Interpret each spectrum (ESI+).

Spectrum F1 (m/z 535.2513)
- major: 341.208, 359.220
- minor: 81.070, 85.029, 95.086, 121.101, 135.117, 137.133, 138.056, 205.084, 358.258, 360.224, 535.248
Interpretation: C26H40NaO10+; most likely C26H40O10 as [M+Na]+. No structure assigned. Estimated probability 0.97. RT 241 s.
Fragment ions: 81.070: C6H9+; 95.086: C7H11+; 137.133: C10H17+; 205.084: C10H14NaO3+; 341.208: C20H30NaO3+ (loss of C6H10O7); 359.220: C20H32NaO4+ (loss of C6H8O6); 535.248: C26H40NaO10+ (precursor)

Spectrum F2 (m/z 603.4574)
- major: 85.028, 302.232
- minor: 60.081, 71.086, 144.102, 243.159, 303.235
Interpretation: Ion formula C32H63N2O8+; adduct and structure open. Class: Fatty Acyls. Estimated probability 0.97. RT 242 s.
Fragment ions: 60.081: C3H10N+; 85.028: C4H5O2+; 243.159: C13H23O4+; 302.232: C16H32NO4+

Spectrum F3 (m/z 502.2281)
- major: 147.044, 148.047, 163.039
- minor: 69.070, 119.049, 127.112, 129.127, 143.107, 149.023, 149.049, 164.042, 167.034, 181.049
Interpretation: Not annotated. RT 242 s.

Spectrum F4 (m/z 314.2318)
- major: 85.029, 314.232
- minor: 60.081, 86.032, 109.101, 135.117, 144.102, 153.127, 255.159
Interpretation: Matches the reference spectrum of CAR 10:1: C17H32NO4, ion [M]+. Double-bond position and branching are not determined. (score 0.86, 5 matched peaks). RT 242 s.
Fragment ions: 60.081: C3H10N+; 85.029: C4H5O2+; 135.117: C10H15+ (loss of C7H17NO4); 153.127: C10H17O+ (loss of C7H15NO3); 255.159: C14H23O4+ (loss of C3H9N); 314.232: C17H32NO4+ (precursor)

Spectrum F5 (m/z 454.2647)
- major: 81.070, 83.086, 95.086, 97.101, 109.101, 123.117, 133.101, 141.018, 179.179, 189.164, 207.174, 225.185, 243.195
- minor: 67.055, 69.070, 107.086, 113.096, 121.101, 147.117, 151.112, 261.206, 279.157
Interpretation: C20H40NO10+; most likely C20H36O10 as [M+NH4]+. No structure assigned. Estimated probability 0.99. RT 243 s.
Fragment ions: 67.055: C5H7+; 69.070: C5H9+; 81.070: C6H9+; 83.086: C6H11+; 95.086: C7H11+; 97.101: C7H13+; 107.086: C8H11+; 109.101: C8H13+; 113.096: C7H13O+; 121.101: C9H13+; 123.117: C9H15+; 133.101: C10H13+; 141.018: C6H5O4+; 147.117: C11H15+; 151.112: C10H15O+; 179.179: C13H23+; 189.164: C14H21+; 207.174: C14H23O+; 225.185: C14H25O2+; 243.195: C14H27O3+; 261.206: C14H29O4+ (loss of C6H11NO6)

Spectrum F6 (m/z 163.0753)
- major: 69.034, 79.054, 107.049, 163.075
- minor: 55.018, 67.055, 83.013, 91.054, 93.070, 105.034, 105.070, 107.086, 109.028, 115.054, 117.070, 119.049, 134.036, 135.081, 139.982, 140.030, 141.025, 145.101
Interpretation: Ion formula C10H11O2+; adduct and structure open. Estimated probability 1.00. RT 243 s.
Fragment ions: 55.018: C3H3O+ (loss of C7H8O); 67.055: C5H7+ (loss of C5H4O2); 69.034: C4H5O+ (loss of C6H6O); 79.054: C6H7+ (loss of C4H4O2); 83.013: C4H3O2+ (loss of C6H8); 91.054: C7H7+ (loss of C3H4O2); 93.070: C7H9+ (loss of C3H2O2); 105.034: C7H5O+ (loss of C3H6O); 105.070: C8H9+ (loss of C2H2O2); 107.049: C7H7O+ (loss of C3H4O); 107.086: C8H11+ (loss of C2O2); 109.028: C6H5O2+ (loss of C4H6); 115.054: C9H7+ (loss of CH4O2); 117.070: C9H9+ (loss of CH2O2); 119.049: C8H7O+ (loss of C2H4O); 134.036: C8H6O2+•; 135.081: C9H11O+ (loss of CO); 163.075: C10H11O2+ (precursor)

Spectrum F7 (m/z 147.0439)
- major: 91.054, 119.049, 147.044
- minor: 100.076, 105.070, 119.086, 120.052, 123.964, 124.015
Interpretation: Ion formula C9H7O2+; adduct and structure open. Estimated probability 1.00. RT 243 s.
Fragment ions: 91.054: C7H7+ (loss of C2O2); 119.049: C8H7O+ (loss of CO); 147.044: C9H7O2+ (precursor)

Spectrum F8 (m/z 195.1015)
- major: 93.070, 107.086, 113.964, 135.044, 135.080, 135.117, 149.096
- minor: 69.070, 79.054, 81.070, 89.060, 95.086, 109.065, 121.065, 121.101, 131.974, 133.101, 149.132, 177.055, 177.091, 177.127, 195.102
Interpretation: Ion formula C11H15O3+; adduct and structure open. Estimated probability 1.00. RT 244 s.
Fragment ions: 69.070: C5H9+ (loss of C6H6O3); 79.054: C6H7+ (loss of C5H8O3); 81.070: C6H9+ (loss of C5H6O3); 93.070: C7H9+ (loss of C4H6O3); 95.086: C7H11+ (loss of C4H4O3); 107.086: C8H11+ (loss of C3H4O3); 109.065: C7H9O+ (loss of C4H6O2); 121.065: C8H9O+ (loss of C3H6O2); 121.101: C9H13+ (loss of C2H2O3); 133.101: C10H13+ (loss of CH2O3); 135.044: C8H7O2+ (loss of C3H8O); 135.080: C9H11O+ (loss of C2H4O2); 149.096: C10H13O+ (loss of CH2O2); 177.091: C11H13O2+ (loss of H2O); 195.102: C11H15O3+ (precursor)

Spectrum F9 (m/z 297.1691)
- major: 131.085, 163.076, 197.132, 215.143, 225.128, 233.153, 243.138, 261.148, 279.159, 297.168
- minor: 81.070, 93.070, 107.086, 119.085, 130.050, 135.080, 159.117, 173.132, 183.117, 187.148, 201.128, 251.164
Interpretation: Ion formula C16H25O5+; adduct and structure open. Estimated probability 0.93. RT 244 s.
Fragment ions: 81.070: C6H9+; 93.070: C7H9+; 107.086: C8H11+ (loss of C8H14O5); 119.085: C9H11+ (loss of C7H14O5); 131.085: C10H11+ (loss of C6H14O5); 135.080: C9H11O+ (loss of C7H14O4); 159.117: C12H15+ (loss of C4H10O5); 163.076: C10H11O2+ (loss of C6H14O3); 173.132: C13H17+ (loss of C3H8O5); 183.117: C14H15+ (loss of C2H10O5); 187.148: C14H19+ (loss of C2H6O5); 197.132: C15H17+ (loss of CH8O5); 201.128: C14H17O+ (loss of C2H8O4); 215.143: C15H19O+ (loss of CH6O4); 225.128: C16H17O+ (loss of H8O4); 233.153: C15H21O2+ (loss of CH2O2 + H2O); 243.138: C16H19O2+ (loss of 3 H2O); 251.164: C15H23O3+ (loss of CH2O2); 261.148: C16H21O3+ (loss of 2 H2O); 279.159: C16H23O4+ (loss of H2O); 297.168: C16H25O5+ (precursor)

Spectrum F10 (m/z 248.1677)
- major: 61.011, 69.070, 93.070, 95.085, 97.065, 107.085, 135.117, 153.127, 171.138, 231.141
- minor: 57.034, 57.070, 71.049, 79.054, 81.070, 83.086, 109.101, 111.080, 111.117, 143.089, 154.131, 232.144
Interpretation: Ion formula C12H26NO2S+; adduct and structure open. Estimated probability 0.98. RT 244 s.
Fragment ions: 57.070: C4H9+ (loss of C8H17NO2S); 61.011: C2H5S+ (loss of C10H21NO2); 69.070: C5H9+ (loss of C7H17NO2S); 71.049: C4H7O+ (loss of C8H19NOS); 79.054: C6H7+ (loss of C6H19NO2S); 81.070: C6H9+ (loss of C6H17NO2S); 83.086: C6H11+ (loss of C6H15NO2S); 93.070: C7H9+ (loss of C5H17NO2S); 95.085: C7H11+ (loss of C5H15NO2S); 97.065: C6H9O+ (loss of C6H17NOS); 107.085: C8H11+ (loss of C4H15NO2S); 109.101: C8H13+ (loss of C4H13NO2S); 111.080: C7H11O+ (loss of C5H15NOS); 111.117: C8H15+ (loss of C4H11NO2S); 135.117: C10H15+ (loss of C2H11NO2S); 143.089: C8H15S+ (loss of C4H11NO2); 153.127: C10H17O+ (loss of C2H9NOS); 171.138: C10H19O2+ (loss of C2H7NS); 231.141: C12H23O2S+ (loss of NH3)

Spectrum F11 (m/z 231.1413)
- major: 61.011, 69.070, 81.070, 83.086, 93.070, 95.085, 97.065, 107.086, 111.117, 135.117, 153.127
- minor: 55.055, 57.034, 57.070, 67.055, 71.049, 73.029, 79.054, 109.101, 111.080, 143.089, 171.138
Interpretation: Ion formula C12H23O2S+; adduct and structure open. Estimated probability 0.99. RT 244 s.
Fragment ions: 55.055: C4H7+ (loss of C8H16O2S); 57.034: C3H5O+ (loss of C9H18OS); 57.070: C4H9+ (loss of C8H14O2S); 61.011: C2H5S+ (loss of C10H18O2); 67.055: C5H7+ (loss of C7H16O2S); 69.070: C5H9+ (loss of C7H14O2S); 71.049: C4H7O+ (loss of C8H16OS); 73.029: C3H5O2+ (loss of C9H18S); 79.054: C6H7+ (loss of C6H16O2S); 81.070: C6H9+ (loss of C6H14O2S); 83.086: C6H11+ (loss of C6H12O2S); 93.070: C7H9+ (loss of C5H14O2S); 95.085: C7H11+ (loss of C5H12O2S); 97.065: C6H9O+ (loss of C6H14OS); 107.086: C8H11+ (loss of C4H12O2S); 109.101: C8H13+ (loss of C4H10O2S); 111.080: C7H11O+ (loss of C5H12OS); 111.117: C8H15+ (loss of C4H8O2S); 135.117: C10H15+ (loss of C2H8O2S); 143.089: C8H15S+ (loss of C4H8O2); 153.127: C10H17O+ (loss of C2H6OS); 171.138: C10H19O2+ (loss of C2H4S)

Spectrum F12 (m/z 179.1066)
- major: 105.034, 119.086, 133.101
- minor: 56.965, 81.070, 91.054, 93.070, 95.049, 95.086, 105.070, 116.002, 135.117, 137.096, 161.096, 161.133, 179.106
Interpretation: Ion formula C11H15O2+; adduct and structure open. Estimated probability 1.00. RT 245 s.
Fragment ions: 91.054: C7H7+ (loss of C4H8O2); 95.086: C7H11+ (loss of C4H4O2); 105.034: C7H5O+ (loss of C4H10O); 105.070: C8H9+ (loss of C3H6O2); 119.086: C9H11+ (loss of C2H4O2); 133.101: C10H13+ (loss of CH2O2); 161.096: C11H13O+ (loss of H2O); 179.106: C11H15O2+ (precursor)

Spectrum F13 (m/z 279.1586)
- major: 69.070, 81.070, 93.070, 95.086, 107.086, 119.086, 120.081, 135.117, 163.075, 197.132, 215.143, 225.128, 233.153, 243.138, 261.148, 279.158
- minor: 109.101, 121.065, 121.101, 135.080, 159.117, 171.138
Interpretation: Level 4: C16H23O4+. Possibly an in-source product of F9. RT 246 s.
Fragment ions: 69.070: C5H9+; 81.070: C6H9+ (loss of C10H14O4); 93.070: C7H9+ (loss of C9H14O4); 95.086: C7H11+ (loss of C9H12O4); 107.086: C8H11+ (loss of C8H12O4); 109.101: C8H13+ (loss of C8H10O4); 119.086: C9H11+ (loss of C7H12O4); 121.065: C8H9O+ (loss of C8H14O3); 121.101: C9H13+ (loss of C7H10O4); 135.080: C9H11O+ (loss of C7H12O3); 135.117: C10H15+ (loss of C6H8O4); 159.117: C12H15+ (loss of C4H8O4); 163.075: C10H11O2+ (loss of C6H12O2); 171.138: C10H19O2+ (loss of C6H4O2); 197.132: C15H17+ (loss of CH6O4); 215.143: C15H19O+ (loss of CH2O2 + H2O); 225.128: C16H17O+ (loss of 3 H2O); 233.153: C15H21O2+ (loss of CH2O2); 243.138: C16H19O2+ (loss of 2 H2O); 261.148: C16H21O3+ (loss of H2O); 279.158: C16H23O4+ (precursor)

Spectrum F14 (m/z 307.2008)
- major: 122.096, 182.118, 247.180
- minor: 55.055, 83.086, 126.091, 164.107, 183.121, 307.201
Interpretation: Best ion formula, uncertain: C17H27N2O3+. Estimated probability 0.51. RT 246 s.
Fragment ions: 83.086: C6H11+; 122.096: C8H12N+ (loss of C9H15NO3); 126.091: C7H12NO+ (loss of C10H15NO2); 164.107: C10H14NO+ (loss of C7H13NO2); 182.118: C10H16NO2+ (loss of C7H11NO); 247.180: C15H23N2O+ (loss of C2H4O2); 307.201: C17H27N2O3+ (precursor)

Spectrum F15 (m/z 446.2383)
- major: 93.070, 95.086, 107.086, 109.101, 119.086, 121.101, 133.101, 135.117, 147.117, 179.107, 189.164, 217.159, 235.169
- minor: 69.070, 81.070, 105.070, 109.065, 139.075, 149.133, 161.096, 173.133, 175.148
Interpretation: C21H36NO9+; most likely C21H32O9 as [M+NH4]+. No structure assigned. Estimated probability 0.97. RT 246 s.
Fragment ions: 69.070: C5H9+; 81.070: C6H9+; 93.070: C7H9+; 95.086: C7H11+; 105.070: C8H9+; 107.086: C8H11+; 109.065: C7H9O+; 109.101: C8H13+; 119.086: C9H11+; 121.101: C9H13+; 133.101: C10H13+; 135.117: C10H15+; 139.075: C8H11O2+; 147.117: C11H15+; 149.133: C11H17+; 161.096: C11H13O+; 173.133: C13H17+; 175.148: C13H19+; 179.107: C11H15O2+; 189.164: C14H21+; 217.159: C15H21O+; 235.169: C15H23O2+

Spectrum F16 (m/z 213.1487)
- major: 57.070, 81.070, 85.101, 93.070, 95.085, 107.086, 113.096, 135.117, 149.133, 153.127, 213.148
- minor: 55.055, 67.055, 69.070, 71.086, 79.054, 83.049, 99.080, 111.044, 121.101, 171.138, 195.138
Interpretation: Ion formula C12H21O3+; adduct and structure open. Estimated probability 0.99. RT 247 s.
Fragment ions: 55.055: C4H7+ (loss of C8H14O3); 57.070: C4H9+ (loss of C8H12O3); 67.055: C5H7+ (loss of C7H14O3); 69.070: C5H9+ (loss of C7H12O3); 71.086: C5H11+ (loss of C7H10O3); 79.054: C6H7+ (loss of C6H14O3); 81.070: C6H9+ (loss of C6H12O3); 83.049: C5H7O+ (loss of C7H14O2); 85.101: C6H13+ (loss of C6H8O3); 93.070: C7H9+ (loss of C5H12O3); 95.085: C7H11+ (loss of C5H10O3); 99.080: C6H11O+ (loss of C6H10O2); 107.086: C8H11+ (loss of C4H10O3); 111.044: C6H7O2+ (loss of C6H14O); 113.096: C7H13O+ (loss of C5H8O2); 121.101: C9H13+ (loss of C3H8O3); 135.117: C10H15+ (loss of C2H6O3); 149.133: C11H17+ (loss of CH2O2 + H2O); 153.127: C10H17O+ (loss of C2H4O2); 171.138: C10H19O2+ (loss of C2H2O); 195.138: C12H19O2+ (loss of H2O); 213.148: C12H21O3+ (precursor)

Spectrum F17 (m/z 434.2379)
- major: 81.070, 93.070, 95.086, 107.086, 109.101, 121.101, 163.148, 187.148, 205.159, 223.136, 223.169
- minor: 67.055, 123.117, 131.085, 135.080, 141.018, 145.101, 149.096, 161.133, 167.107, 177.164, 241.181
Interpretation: C20H36NO9+; most likely C20H32O9 as [M+NH4]+. No structure assigned. Estimated probability 0.99. RT 247 s.
Fragment ions: 67.055: C5H7+; 81.070: C6H9+; 93.070: C7H9+; 95.086: C7H11+; 107.086: C8H11+; 109.101: C8H13+; 121.101: C9H13+; 123.117: C9H15+; 131.085: C10H11+; 135.080: C9H11O+; 141.018: C6H5O4+; 145.101: C11H13+; 149.096: C10H13O+; 161.133: C12H17+; 163.148: C12H19+; 167.107: C10H15O2+; 177.164: C13H21+; 187.148: C14H19+; 205.159: C14H21O+; 223.136: C16H17N+•; 223.169: C14H23O2+; 241.181: C14H25O3+ (loss of C6H11NO6)

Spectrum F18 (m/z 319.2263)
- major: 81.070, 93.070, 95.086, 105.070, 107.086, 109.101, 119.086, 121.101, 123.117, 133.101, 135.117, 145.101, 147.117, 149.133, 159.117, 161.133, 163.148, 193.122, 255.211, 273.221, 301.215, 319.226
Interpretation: Ion formula C20H31O3+; adduct and structure open. Estimated probability 1.00. RT 247 s.
Fragment ions: 81.070: C6H9+; 93.070: C7H9+; 95.086: C7H11+; 105.070: C8H9+; 107.086: C8H11+; 109.101: C8H13+; 119.086: C9H11+; 121.101: C9H13+ (loss of C11H18O3); 123.117: C9H15+ (loss of C11H16O3); 133.101: C10H13+ (loss of C10H18O3); 135.117: C10H15+ (loss of C10H16O3); 145.101: C11H13+ (loss of C9H18O3); 147.117: C11H15+ (loss of C9H16O3); 149.133: C11H17+ (loss of C9H14O3); 159.117: C12H15+ (loss of C8H16O3); 161.133: C12H17+ (loss of C8H14O3); 163.148: C12H19+ (loss of C8H12O3); 193.122: C12H17O2+ (loss of C8H14O); 255.211: C19H27+ (loss of CH2O2 + H2O); 273.221: C19H29O+ (loss of CH2O2); 301.215: C20H29O2+ (loss of H2O); 319.226: C20H31O3+ (precursor)

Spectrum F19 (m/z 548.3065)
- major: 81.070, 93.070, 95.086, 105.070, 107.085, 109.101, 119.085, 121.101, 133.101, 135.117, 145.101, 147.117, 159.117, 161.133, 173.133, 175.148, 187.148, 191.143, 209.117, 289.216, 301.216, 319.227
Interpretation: C26H46NO11+; most likely C26H42O11 as [M+NH4]+. No structure assigned. Estimated probability 0.98. RT 248 s.
Fragment ions: 81.070: C6H9+; 93.070: C7H9+; 95.086: C7H11+; 105.070: C8H9+; 107.085: C8H11+; 109.101: C8H13+; 119.085: C9H11+; 121.101: C9H13+; 133.101: C10H13+; 135.117: C10H15+; 145.101: C11H13+; 147.117: C11H15+; 159.117: C12H15+; 161.133: C12H17+; 173.133: C13H17+; 175.148: C13H19+; 187.148: C14H19+; 191.143: C13H19O+; 209.117: C12H17O3+; 289.216: C19H29O2+; 301.216: C20H29O2+; 319.227: C20H31O3+

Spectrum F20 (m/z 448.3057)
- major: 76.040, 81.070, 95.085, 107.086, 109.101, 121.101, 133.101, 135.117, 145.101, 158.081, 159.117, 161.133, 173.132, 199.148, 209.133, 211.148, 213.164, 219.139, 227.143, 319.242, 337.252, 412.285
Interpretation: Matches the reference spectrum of glycocholic acid. Formula C26H43NO6, ion [M+H-H2O]+, structure C(N=C(O)CCC(C)C1CCC2C3C(O)CC4CC(O)CCC4(C)C3CC(O)C12C)C(=O)O. A positional isomer or stereoisomer could give the same spectrum. RT 248 s.
Fragment ions: 76.040: C2H6NO2+; 81.070: C6H9+; 95.085: C7H11+; 107.086: C8H11+; 109.101: C8H13+; 121.101: C9H13+; 133.101: C10H13+; 135.117: C10H15+; 145.101: C11H13+; 158.081: C7H12NO3+; 159.117: C12H15+; 161.133: C12H17+; 173.132: C13H17+; 199.148: C15H19+; 209.133: C16H17+; 211.148: C16H19+; 213.164: C16H21+; 227.143: C16H19O+; 319.242: C24H31+ (loss of C2H11NO5); 337.252: C24H33O+ (loss of C2H9NO4); 412.285: C26H38NO3+ (loss of 2 H2O)

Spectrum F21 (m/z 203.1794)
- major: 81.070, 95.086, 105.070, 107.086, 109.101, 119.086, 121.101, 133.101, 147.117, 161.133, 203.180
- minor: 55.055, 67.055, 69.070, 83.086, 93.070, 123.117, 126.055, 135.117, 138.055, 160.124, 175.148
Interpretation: Ion formula C15H23+; adduct and structure open. Estimated probability 1.00. RT 248 s.
Fragment ions: 55.055: C4H7+ (loss of C11H16); 67.055: C5H7+ (loss of C10H16); 69.070: C5H9+ (loss of C10H14); 81.070: C6H9+ (loss of C9H14); 83.086: C6H11+ (loss of C9H12); 93.070: C7H9+ (loss of C8H14); 95.086: C7H11+ (loss of C8H12); 105.070: C8H9+ (loss of C7H14); 107.086: C8H11+ (loss of C7H12); 109.101: C8H13+ (loss of C7H10); 119.086: C9H11+ (loss of C6H12); 121.101: C9H13+ (loss of C6H10); 123.117: C9H15+ (loss of C6H8); 133.101: C10H13+ (loss of C5H10); 135.117: C10H15+ (loss of C5H8); 147.117: C11H15+ (loss of C4H8); 161.133: C12H17+ (loss of C3H6); 175.148: C13H19+ (loss of C2H4); 203.180: C15H23+ (precursor)

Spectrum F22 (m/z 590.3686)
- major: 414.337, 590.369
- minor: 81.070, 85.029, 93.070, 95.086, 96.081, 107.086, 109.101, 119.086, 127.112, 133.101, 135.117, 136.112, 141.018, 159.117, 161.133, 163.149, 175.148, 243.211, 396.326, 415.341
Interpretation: C33H52NO8+; most likely C33H51NO8 as [M+H]+. No structure assigned. Class: Steroids and steroid derivatives. Estimated probability 0.91. RT 248 s.
Fragment ions: 81.070: C6H9+; 85.029: C4H5O2+; 93.070: C7H9+; 95.086: C7H11+; 96.081: C6H10N+; 107.086: C8H11+; 109.101: C8H13+; 119.086: C9H11+; 127.112: C8H15O+; 133.101: C10H13+; 135.117: C10H15+; 136.112: C9H14N+; 141.018: C6H5O4+; 159.117: C12H15+; 175.148: C13H19+; 243.211: C18H27+; 396.326: C27H42NO+ (loss of C6H10O7); 414.337: C27H44NO2+ (loss of C6H8O6); 590.369: C33H52NO8+ (precursor)

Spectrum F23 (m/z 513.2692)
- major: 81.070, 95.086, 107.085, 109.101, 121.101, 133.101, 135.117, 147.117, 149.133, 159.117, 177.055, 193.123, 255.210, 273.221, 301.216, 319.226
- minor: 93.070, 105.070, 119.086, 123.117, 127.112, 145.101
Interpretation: C26H41O10+; most likely C26H40O10 as [M+H]+. No structure assigned. Estimated probability 0.93. RT 248 s.
Fragment ions: 81.070: C6H9+; 93.070: C7H9+; 95.086: C7H11+; 105.070: C8H9+; 107.085: C8H11+; 109.101: C8H13+; 119.086: C9H11+; 121.101: C9H13+; 123.117: C9H15+; 127.112: C8H15O+; 133.101: C10H13+; 135.117: C10H15+; 145.101: C11H13+; 147.117: C11H15+; 149.133: C11H17+; 159.117: C12H15+; 177.055: C10H9O3+; 193.123: C12H17O2+; 255.210: C19H27+; 273.221: C19H29O+; 301.216: C20H29O2+; 319.226: C20H31O3+ (loss of C6H10O7)

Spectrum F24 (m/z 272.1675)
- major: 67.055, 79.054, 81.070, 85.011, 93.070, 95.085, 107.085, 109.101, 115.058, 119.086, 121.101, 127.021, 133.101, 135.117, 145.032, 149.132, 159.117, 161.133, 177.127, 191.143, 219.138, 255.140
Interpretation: Ion formula C14H26NO2S+; adduct and structure open. Estimated probability 0.93. RT 249 s.
Fragment ions: 67.055: C5H7+; 79.054: C6H7+ (loss of C8H19NO2S); 81.070: C6H9+ (loss of C8H17NO2S); 85.011: C4H5S+ (loss of C10H21NO2); 93.070: C7H9+ (loss of C7H17NO2S); 95.085: C7H11+ (loss of C7H15NO2S); 107.085: C8H11+ (loss of C6H15NO2S); 109.101: C8H13+ (loss of C6H13NO2S); 115.058: C6H11S+ (loss of C8H15NO2); 119.086: C9H11+ (loss of C5H15NO2S); 121.101: C9H13+ (loss of C5H13NO2S); 127.021: C6H7OS+ (loss of C8H19NO); 133.101: C10H13+ (loss of C4H13NO2S); 135.117: C10H15+ (loss of C4H11NO2S); 145.032: C6H9O2S+ (loss of C8H17N); 149.132: C11H17+ (loss of C3H9NO2S); 159.117: C12H15+ (loss of C2H11NO2S); 161.133: C12H17+ (loss of C2H9NO2S); 177.127: C12H17O+ (loss of C2H9NOS); 191.143: C13H19O+ (loss of CH7NOS)

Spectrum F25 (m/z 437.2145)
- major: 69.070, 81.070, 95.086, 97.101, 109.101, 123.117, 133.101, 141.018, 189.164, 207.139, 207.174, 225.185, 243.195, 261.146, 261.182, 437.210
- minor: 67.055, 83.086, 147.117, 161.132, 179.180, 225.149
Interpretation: C21H34NaO8+; most likely C21H34O8 as [M+Na]+. No structure assigned. Estimated probability 0.97. RT 249 s.
Fragment ions: 67.055: C5H7+; 69.070: C5H9+; 81.070: C6H9+; 83.086: C6H11+; 95.086: C7H11+; 97.101: C7H13+; 109.101: C8H13+; 123.117: C9H15+; 133.101: C10H13+; 141.018: C6H5O4+; 147.117: C11H15+; 161.132: C12H17+; 179.180: C13H23+; 189.164: C14H21+; 207.139: C13H19O2+; 207.174: C14H23O+; 225.149: C13H21O3+; 225.185: C14H25O2+; 243.195: C14H27O3+ (loss of C7H7NaO5); 261.146: C14H22NaO3+ (loss of C7H12O5); 261.182: C15H26NaO2+ (loss of C6H8O6); 437.210: C21H34NaO8+ (precursor)

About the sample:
Organism or sample type: Homo sapiens
MS platform: Q Exactive
Sample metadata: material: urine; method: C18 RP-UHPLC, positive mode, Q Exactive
Study: IIN - Seed Urine Data
